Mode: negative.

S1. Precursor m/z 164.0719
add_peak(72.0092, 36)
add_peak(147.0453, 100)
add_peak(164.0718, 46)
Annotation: [M-H]- of C9H11NO2: Phenylalanine, NC(Cc1ccccc1)C(=O)O. Likely class: Carboxylic acids and derivatives. CE 27.5.
Peak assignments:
- 72.0092 C2H2NO2- (C7H8 lost)
- 147.0453 C9H7O2- (NH3 lost)
- 164.0718 C9H10NO2- (precursor)
Possible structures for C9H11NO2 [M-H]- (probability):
- 0.97 Phenylalanine, NC(Cc1ccccc1)C(=O)O
- 0.03 other

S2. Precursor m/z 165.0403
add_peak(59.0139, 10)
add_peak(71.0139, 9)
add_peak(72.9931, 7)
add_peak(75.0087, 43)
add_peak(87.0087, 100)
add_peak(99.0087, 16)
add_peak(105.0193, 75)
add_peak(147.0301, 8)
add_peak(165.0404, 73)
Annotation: Composition C5H9O6-; not identified further. Likely class: Organooxygen compounds. CE 27.5.
Peak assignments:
- 59.0139 C2H3O2-
- 71.0139 C3H3O2- (C2H6O4 lost)
- 72.9931 C2HO3- (C3H8O3 lost)
- 75.0087 C2H3O3- (C3H6O3 lost)
- 87.0087 C3H3O3- (C2H6O3 lost)
- 99.0087 C4H3O3- (CH6O3 lost)
- 105.0193 C3H5O4- (C2H4O2 lost)
- 147.0301 C5H7O5- (H2O lost)
- 165.0404 C5H9O6- (precursor)

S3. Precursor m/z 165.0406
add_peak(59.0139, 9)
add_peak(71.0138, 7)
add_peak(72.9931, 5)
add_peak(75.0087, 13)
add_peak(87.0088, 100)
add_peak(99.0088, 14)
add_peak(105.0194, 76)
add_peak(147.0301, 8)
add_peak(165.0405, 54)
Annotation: Composition C5H9O6-; not identified further. Likely class: Organooxygen compounds. CE 27.5.
Peak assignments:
- 59.0139 C2H3O2-
- 71.0138 C3H3O2- (C2H6O4 lost)
- 72.9931 C2HO3- (C3H8O3 lost)
- 75.0087 C2H3O3- (C3H6O3 lost)
- 87.0088 C3H3O3- (C2H6O3 lost)
- 99.0088 C4H3O3- (CH6O3 lost)
- 105.0194 C3H5O4- (C2H4O2 lost)
- 147.0301 C5H7O5- (H2O lost)
- 165.0405 C5H9O6- (precursor)

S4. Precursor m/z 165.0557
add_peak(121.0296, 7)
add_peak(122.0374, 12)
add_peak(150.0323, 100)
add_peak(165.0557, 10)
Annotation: Composition C9H9O3-; not identified further. Likely class: Phenols. CE 27.5.
Peak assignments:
- 121.0296 C7H5O2- (C2H4O lost)
- 122.0374 C7H6O2-•
- 150.0323 C8H6O3-•
- 165.0557 C9H9O3- (precursor)

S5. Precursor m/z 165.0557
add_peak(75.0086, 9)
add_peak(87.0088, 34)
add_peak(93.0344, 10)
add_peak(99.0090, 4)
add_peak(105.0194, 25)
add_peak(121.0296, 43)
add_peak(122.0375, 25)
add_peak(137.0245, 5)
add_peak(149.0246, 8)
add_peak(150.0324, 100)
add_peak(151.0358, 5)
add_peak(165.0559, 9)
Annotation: Composition C9H9O3-; not identified further. Likely class: Phenols. CE 27.5.
Peak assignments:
- 75.0086 C2H3O3- (C7H6 lost)
- 87.0088 C3H3O3- (C6H6 lost)
- 93.0344 C6H5O- (C3H4O2 lost)
- 99.0090 C4H3O3- (C5H6 lost)
- 121.0296 C7H5O2- (C2H4O lost)
- 122.0375 C7H6O2-•
- 137.0245 C7H5O3- (C2H4 lost)
- 149.0246 C8H5O3- (CH4 lost)
- 150.0324 C8H6O3-•
- 165.0559 C9H9O3- (precursor)

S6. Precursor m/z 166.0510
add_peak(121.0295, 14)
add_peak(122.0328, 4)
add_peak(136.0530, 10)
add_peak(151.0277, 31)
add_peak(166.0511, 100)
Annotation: Ion C8H8NO3-, likely [M-H]- of C8H9NO3; structure open. Likely class: Phenols. CE 27.5.
Peak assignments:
- 121.0295 C7H5O2- (CH3NO lost)
- 151.0277 C7H5NO3-•
- 166.0511 C8H8NO3- (precursor)
Possible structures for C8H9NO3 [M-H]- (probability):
- 0.16 4-ethyl-2-nitrophenol, CCc1ccc(O)c([N+](=O)[O-])c1
- 0.84 other

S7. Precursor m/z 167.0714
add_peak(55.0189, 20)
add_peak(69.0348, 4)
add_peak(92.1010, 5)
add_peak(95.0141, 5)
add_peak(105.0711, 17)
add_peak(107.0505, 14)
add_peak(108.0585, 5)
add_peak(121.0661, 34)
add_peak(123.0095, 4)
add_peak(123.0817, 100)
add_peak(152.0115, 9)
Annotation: Composition C9H11O3-; not identified further. CE 27.5.
Peak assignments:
- 55.0189 C3H3O-
- 69.0348 C4H5O- (C5H6O2 lost)
- 95.0141 C5H3O2- (C4H8O lost)
- 105.0711 C8H9- (CH2O3 lost)
- 107.0505 C7H7O- (C2H4O2 lost)
- 121.0661 C8H9O- (CH2O2 lost)
- 123.0817 C8H11O- (CO2 lost)

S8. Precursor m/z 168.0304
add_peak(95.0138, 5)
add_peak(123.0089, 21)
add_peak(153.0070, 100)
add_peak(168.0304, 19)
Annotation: Ion C7H6NO4-, likely [M-H]- of C7H7NO4; structure open. CE 27.5.
Peak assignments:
- 95.0138 C5H3O2- (C2H3NO2 lost)
- 168.0304 C7H6NO4- (precursor)

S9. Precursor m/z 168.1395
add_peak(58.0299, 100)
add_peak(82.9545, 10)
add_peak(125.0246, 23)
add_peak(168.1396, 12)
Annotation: Ion C10H18NO-, likely [M-H]- of C10H19NO; structure open. CE 27.5.
Peak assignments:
- 58.0299 C2H4NO-
- 168.1396 C10H18NO- (precursor)

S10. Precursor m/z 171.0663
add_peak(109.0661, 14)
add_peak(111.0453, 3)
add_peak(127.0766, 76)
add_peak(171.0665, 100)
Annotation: Ion C8H11O4-; neutral C8H12O4, RDBE 3; structure open. CE 27.5.
Peak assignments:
- 109.0661 C7H9O- (CH2O3 lost)
- 111.0453 C6H7O2- (C2H4O2 lost)
- 127.0766 C7H11O2- (CO2 lost)
- 171.0665 C8H11O4- (precursor)

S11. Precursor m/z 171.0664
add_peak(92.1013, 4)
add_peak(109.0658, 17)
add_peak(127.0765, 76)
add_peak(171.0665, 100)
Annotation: C8H11O4- fits the precursor and fragments; [M-H]- of C8H12O4. Structure not assigned. CE 27.5.
Peak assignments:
- 109.0658 C7H9O- (CH2O3 lost)
- 127.0765 C7H11O2- (CO2 lost)
- 171.0665 C8H11O4- (precursor)

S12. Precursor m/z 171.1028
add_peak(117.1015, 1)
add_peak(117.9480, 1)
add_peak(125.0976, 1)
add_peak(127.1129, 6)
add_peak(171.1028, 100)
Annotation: Composition C9H15O3-; not identified further. CE 27.5.
Peak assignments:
- 125.0976 C8H13O- (CH2O2 lost)
- 127.1129 C8H15O- (CO2 lost)
- 171.1028 C9H15O3- (precursor)

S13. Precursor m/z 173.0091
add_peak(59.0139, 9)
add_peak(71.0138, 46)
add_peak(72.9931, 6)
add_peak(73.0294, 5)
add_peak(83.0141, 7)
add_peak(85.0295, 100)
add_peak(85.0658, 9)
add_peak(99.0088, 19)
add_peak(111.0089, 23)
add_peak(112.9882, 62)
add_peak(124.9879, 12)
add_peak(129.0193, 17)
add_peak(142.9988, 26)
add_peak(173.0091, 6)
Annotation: Composition C6H5O6-; not identified further. CE 27.5.
Peak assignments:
- 59.0139 C2H3O2-
- 71.0138 C3H3O2-
- 72.9931 C2HO3-
- 73.0294 C3H5O2- (C3O4 lost)
- 83.0141 C4H3O2- (C2H2O4 lost)
- 85.0295 C4H5O2- (C2O4 lost)
- 99.0088 C4H3O3- (C2H2O3 lost)
- 111.0089 C5H3O3- (CH2O3 lost)
- 112.9882 C4HO4- (C2H4O2 lost)
- 129.0193 C5H5O4- (CO2 lost)
- 142.9988 C5H3O5- (CH2O lost)
- 173.0091 C6H5O6- (precursor)

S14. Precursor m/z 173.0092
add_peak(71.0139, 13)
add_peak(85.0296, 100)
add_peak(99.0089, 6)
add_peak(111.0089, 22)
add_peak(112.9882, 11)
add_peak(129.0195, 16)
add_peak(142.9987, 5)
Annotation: Composition C6H5O6-; not identified further. CE 27.5.
Peak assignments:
- 71.0139 C3H3O2-
- 85.0296 C4H5O2- (C2O4 lost)
- 99.0089 C4H3O3- (C2H2O3 lost)
- 111.0089 C5H3O3- (CH2O3 lost)
- 112.9882 C4HO4- (C2H4O2 lost)
- 129.0195 C5H5O4- (CO2 lost)
- 142.9987 C5H3O5- (CH2O lost)

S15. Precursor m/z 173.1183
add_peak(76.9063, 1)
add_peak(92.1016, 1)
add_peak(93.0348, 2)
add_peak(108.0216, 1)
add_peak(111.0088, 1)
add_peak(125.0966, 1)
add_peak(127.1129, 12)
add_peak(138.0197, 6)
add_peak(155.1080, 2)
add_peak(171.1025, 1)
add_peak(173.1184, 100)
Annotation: Composition C9H17O3-; not identified further. CE 27.5.
Peak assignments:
- 93.0348 C6H5O- (C3H12O2 lost)
- 125.0966 C8H13O- (CH4O2 lost)
- 127.1129 C8H15O- (CH2O2 lost)
- 155.1080 C9H15O2- (H2O lost)
- 173.1184 C9H17O3- (precursor)

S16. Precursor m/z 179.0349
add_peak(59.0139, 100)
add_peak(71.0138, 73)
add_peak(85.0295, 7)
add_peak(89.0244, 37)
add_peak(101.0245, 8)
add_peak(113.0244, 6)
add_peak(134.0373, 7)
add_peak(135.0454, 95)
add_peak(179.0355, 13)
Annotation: Ion C9H7O4-, likely [M-H]- of C9H8O4; structure open. CE 27.5.
Peak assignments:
- 59.0139 C2H3O2-
- 71.0138 C3H3O2-
- 113.0244 C5H5O3- (C4H2O lost)
- 135.0454 C8H7O2- (CO2 lost)
- 179.0355 C9H7O4- (precursor)

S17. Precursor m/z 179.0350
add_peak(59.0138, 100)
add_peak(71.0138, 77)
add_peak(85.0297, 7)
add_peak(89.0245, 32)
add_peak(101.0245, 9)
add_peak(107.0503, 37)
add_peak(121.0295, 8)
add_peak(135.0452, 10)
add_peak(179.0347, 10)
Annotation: Composition C9H7O4-; not identified further. CE 27.5.
Peak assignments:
- 59.0138 C2H3O2-
- 71.0138 C3H3O2-
- 107.0503 C7H7O- (C2O3 lost)
- 121.0295 C7H5O2- (C2H2O2 lost)
- 135.0452 C8H7O2- (CO2 lost)
- 179.0347 C9H7O4- (precursor)

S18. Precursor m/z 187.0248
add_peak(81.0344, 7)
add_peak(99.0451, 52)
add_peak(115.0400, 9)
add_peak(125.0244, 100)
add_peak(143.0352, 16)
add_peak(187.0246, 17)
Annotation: Ion C7H7O6-, likely [M-H]- of C7H8O6; structure open. CE 27.5.
Peak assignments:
- 81.0344 C5H5O-
- 99.0451 C5H7O2- (C2O4 lost)
- 115.0400 C5H7O3- (C2O3 lost)
- 125.0244 C6H5O3- (CH2O3 lost)
- 143.0352 C6H7O4- (CO2 lost)
- 187.0246 C7H7O6- (precursor)

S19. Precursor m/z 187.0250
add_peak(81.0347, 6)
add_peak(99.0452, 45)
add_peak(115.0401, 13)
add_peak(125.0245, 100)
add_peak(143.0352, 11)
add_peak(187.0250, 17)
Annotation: Ion C7H7O6-, likely [M-H]- of C7H8O6; structure open. CE 27.5.
Peak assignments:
- 81.0347 C5H5O-
- 99.0452 C5H7O2- (C2O4 lost)
- 115.0401 C5H7O3- (C2O3 lost)
- 125.0245 C6H5O3- (CH2O3 lost)
- 143.0352 C6H7O4- (CO2 lost)
- 187.0250 C7H7O6- (precursor)

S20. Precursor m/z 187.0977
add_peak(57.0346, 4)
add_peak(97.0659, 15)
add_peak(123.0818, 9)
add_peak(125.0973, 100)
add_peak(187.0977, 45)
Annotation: Putatively Azelaic acid (C9H16O4, [M-H]-): O=C(O)CCCCCCCC(=O)O. Belongs to Fatty Acyls. CE 27.5.
Peak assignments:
- 57.0346 C3H5O-
- 97.0659 C6H9O- (C3H6O3 lost)
- 123.0818 C8H11O- (CH2O2 + H2O lost)
- 125.0973 C8H13O- (CH2O3 lost)
- 187.0977 C9H15O4- (precursor)

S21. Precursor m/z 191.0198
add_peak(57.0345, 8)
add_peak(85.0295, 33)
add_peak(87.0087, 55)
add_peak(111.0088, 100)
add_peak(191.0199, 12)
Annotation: Citric acid, C6H8O7, [M-H]-, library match (level 2). SMILES O=C(O)CC(O)(CC(=O)O)C(=O)O. Class: Carboxylic acids and derivatives. CE 27.5.
Peak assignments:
- 57.0345 C3H5O-
- 85.0295 C4H5O2-
- 87.0087 C3H3O3-
- 111.0088 C5H3O3- (CH4O4 lost)
- 191.0199 C6H7O7- (precursor)

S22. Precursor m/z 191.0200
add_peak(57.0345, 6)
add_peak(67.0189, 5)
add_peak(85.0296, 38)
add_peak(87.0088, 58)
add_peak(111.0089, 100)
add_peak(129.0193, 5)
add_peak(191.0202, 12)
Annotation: Putatively Citric acid (C6H8O7, [M-H]-): O=C(O)CC(O)(CC(=O)O)C(=O)O. Belongs to Carboxylic acids and derivatives. CE 27.5.
Peak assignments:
- 57.0345 C3H5O-
- 67.0189 C4H3O-
- 85.0296 C4H5O2-
- 87.0088 C3H3O3-
- 111.0089 C5H3O3- (CH4O4 lost)
- 129.0193 C5H5O4- (CH2O3 lost)
- 191.0202 C6H7O7- (precursor)

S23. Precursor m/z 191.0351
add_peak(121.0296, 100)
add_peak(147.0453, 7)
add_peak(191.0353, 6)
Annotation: Ion C10H7O4-, likely [M-H]- of C10H8O4; structure open. CE 27.5.
Peak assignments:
- 121.0296 C7H5O2- (C3H2O2 lost)
- 147.0453 C9H7O2- (CO2 lost)
- 191.0353 C10H7O4- (precursor)

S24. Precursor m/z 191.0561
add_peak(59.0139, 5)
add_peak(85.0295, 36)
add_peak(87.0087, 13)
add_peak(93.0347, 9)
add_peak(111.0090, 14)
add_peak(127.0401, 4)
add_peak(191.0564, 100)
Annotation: Level 3: C7H12O6 | [M-H]- | Quinic acid or isomer | C1(O)(C(=O)O)CC(O)C(O)C(O)C1. Compound class: Organic oxygen compounds > Organooxygen compounds. CE 27.5.
Peak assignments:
- 59.0139 C2H3O2-
- 85.0295 C4H5O2-
- 87.0087 C3H3O3-
- 93.0347 C6H5O- (CH6O5 lost)
- 127.0401 C6H7O3- (CH2O2 + H2O lost)
- 191.0564 C7H11O6- (precursor)

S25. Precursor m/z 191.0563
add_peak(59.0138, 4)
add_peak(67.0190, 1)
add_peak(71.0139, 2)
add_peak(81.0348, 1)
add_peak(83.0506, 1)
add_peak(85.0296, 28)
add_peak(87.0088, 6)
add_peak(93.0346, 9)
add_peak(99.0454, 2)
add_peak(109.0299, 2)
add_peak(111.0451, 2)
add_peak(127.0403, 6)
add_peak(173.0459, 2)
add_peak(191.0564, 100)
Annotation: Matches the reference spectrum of Quinic acid. Formula C7H12O6, ion [M-H]-, structure OC1(C(=O)O)CC(O)C(O)C(O)C1. (Organic oxygen compounds / Organooxygen compounds). CE 27.5.
Peak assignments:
- 59.0138 C2H3O2- acetate or sugar cross-ring ion
- 67.0190 C4H3O-
- 71.0139 C3H3O2-
- 81.0348 C5H5O-
- 83.0506 C5H7O-
- 85.0296 C4H5O2-
- 87.0088 C3H3O3-
- 93.0346 C6H5O- (CH6O5 lost)
- 99.0454 C5H7O2- (C2H4O4 lost)
- 109.0299 C6H5O2- (CH6O4 lost)
- 111.0451 C6H7O2- (CH4O4 lost)
- 127.0403 C6H7O3- (CH2O2 + H2O lost)
- 173.0459 C7H9O5- (H2O lost)
- 191.0564 C7H11O6- (precursor)

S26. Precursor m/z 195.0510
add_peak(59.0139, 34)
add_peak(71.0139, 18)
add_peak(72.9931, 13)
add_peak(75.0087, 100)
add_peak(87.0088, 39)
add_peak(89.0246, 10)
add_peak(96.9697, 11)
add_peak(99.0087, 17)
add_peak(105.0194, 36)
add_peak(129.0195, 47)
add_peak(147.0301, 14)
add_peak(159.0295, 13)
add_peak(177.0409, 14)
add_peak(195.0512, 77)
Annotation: Level 3: C6H12O7 | [M-H]- | Gluconic acid or isomer | O=C(O)C(O)C(O)C(O)C(O)CO. (Organic oxygen compounds / Organooxygen compounds). CE 27.5.
Peak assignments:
- 59.0139 C2H3O2-
- 71.0139 C3H3O2-
- 72.9931 C2HO3-
- 75.0087 C2H3O3-
- 87.0088 C3H3O3-
- 89.0246 C3H5O3-
- 99.0087 C4H3O3- (C2H8O4 lost)
- 129.0195 C5H5O4- (CH6O3 lost)
- 159.0295 C6H7O5- (2 H2O lost)
- 177.0409 C6H9O6- (H2O lost)
- 195.0512 C6H11O7- (precursor)

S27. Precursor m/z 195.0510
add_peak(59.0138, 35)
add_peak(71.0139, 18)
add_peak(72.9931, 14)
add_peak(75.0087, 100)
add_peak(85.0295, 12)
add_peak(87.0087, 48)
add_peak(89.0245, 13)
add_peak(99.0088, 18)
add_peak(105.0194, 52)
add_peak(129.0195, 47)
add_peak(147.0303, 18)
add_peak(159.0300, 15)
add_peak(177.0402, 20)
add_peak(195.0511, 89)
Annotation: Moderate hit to Gluconic acid, O=C(O)C(O)C(O)C(O)C(O)CO; C6H12O7 as [M-H]-. The formula is firmer than the structure. Belongs to Organic oxygen compounds / Organooxygen compounds. CE 27.5.
Peak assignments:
- 59.0138 C2H3O2-
- 71.0139 C3H3O2-
- 72.9931 C2HO3-
- 75.0087 C2H3O3-
- 85.0295 C4H5O2-
- 87.0087 C3H3O3-
- 89.0245 C3H5O3-
- 99.0088 C4H3O3- (C2H8O4 lost)
- 129.0195 C5H5O4- (CH6O3 lost)
- 159.0300 C6H7O5- (2 H2O lost)
- 177.0402 C6H9O6- (H2O lost)
- 195.0511 C6H11O7- (precursor)

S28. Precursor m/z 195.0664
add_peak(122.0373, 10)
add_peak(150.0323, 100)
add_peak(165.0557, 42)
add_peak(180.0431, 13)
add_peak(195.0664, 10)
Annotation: Composition C10H11O4-; not identified further. CE 27.5.
Peak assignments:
- 122.0373 C7H6O2-•
- 150.0323 C8H6O3-•
- 165.0557 C9H9O3- (CH2O lost)
- 180.0431 C9H8O4-•
- 195.0664 C10H11O4- (precursor)

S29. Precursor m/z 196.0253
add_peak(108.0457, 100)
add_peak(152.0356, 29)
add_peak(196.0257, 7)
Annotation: Ion C8H6NO5-, likely [M-H]- of C8H7NO5; structure open. CE 27.5.
Peak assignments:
- 108.0457 C6H6NO- (C2O4 lost)
- 152.0356 C7H6NO3- (CO2 lost)
- 196.0257 C8H6NO5- (precursor)
Possible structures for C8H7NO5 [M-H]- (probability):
- 0.22 Ichiba acid, Cc1ncc(C(=O)O)c(C(=O)O)c1O
- 0.78 other

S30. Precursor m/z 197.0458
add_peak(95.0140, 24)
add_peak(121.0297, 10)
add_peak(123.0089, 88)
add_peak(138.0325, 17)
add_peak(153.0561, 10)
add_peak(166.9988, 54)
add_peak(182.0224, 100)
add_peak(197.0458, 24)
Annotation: Neutral formula C9H10O5 ([M-H]-); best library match Syringic acid, SMILES Oc1c(OC)cc(C(=O)O)cc1OC. Ambiguous: 2-Hydroxy-3,4-Dimethoxybenzoic Acid (COc1ccc(C(=O)O)c(O)c1OC) fits too. Class: Benzenoids / Benzene and substituted derivatives. CE 27.5.
Peak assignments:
- 95.0140 C5H3O2-
- 121.0297 C7H5O2- (C2H4O3 lost)
- 138.0325 C7H6O3-•
- 153.0561 C8H9O3- (CO2 lost)
- 182.0224 C8H6O5-•
- 197.0458 C9H9O5- (precursor)

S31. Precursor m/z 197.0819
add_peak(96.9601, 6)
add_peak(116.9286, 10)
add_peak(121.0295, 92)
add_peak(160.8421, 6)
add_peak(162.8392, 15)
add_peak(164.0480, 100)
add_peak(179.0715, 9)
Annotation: Ion C10H13O4-, likely [M-H]- of C10H14O4; structure open. CE 27.5.
Peak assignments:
- 121.0295 C7H5O2- (C3H8O2 lost)
- 164.0480 C9H8O3-•
- 179.0715 C10H11O3- (H2O lost)

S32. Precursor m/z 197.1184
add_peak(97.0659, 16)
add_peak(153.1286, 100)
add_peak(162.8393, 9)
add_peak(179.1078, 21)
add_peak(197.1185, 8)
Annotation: Composition C11H17O3-; not identified further. CE 27.5.
Peak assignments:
- 97.0659 C6H9O-
- 153.1286 C10H17O- (CO2 lost)
- 179.1078 C11H15O2- (H2O lost)
- 197.1185 C11H17O3- (precursor)

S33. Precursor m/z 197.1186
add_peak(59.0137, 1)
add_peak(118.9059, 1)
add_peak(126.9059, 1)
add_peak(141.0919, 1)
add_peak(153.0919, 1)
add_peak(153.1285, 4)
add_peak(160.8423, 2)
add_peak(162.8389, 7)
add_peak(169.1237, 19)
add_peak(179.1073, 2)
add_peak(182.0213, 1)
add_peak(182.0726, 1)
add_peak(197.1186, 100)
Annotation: Composition C11H17O3-; not identified further. CE 27.5.
Peak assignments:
- 59.0137 C2H3O2-
- 141.0919 C8H13O2- (C3H4O lost)
- 153.0919 C9H13O2- (C2H4O lost)
- 153.1285 C10H17O- (CO2 lost)
- 169.1237 C10H17O2- (CO lost)
- 179.1073 C11H15O2- (H2O lost)
- 197.1186 C11H17O3- (precursor)

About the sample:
Source given for the study: Crataegus pinnatifida
Acquired on: Q Exactive
Dataset: Reference metabolome of Crataegus pinnatifida, several tissues, redundant spectra removed
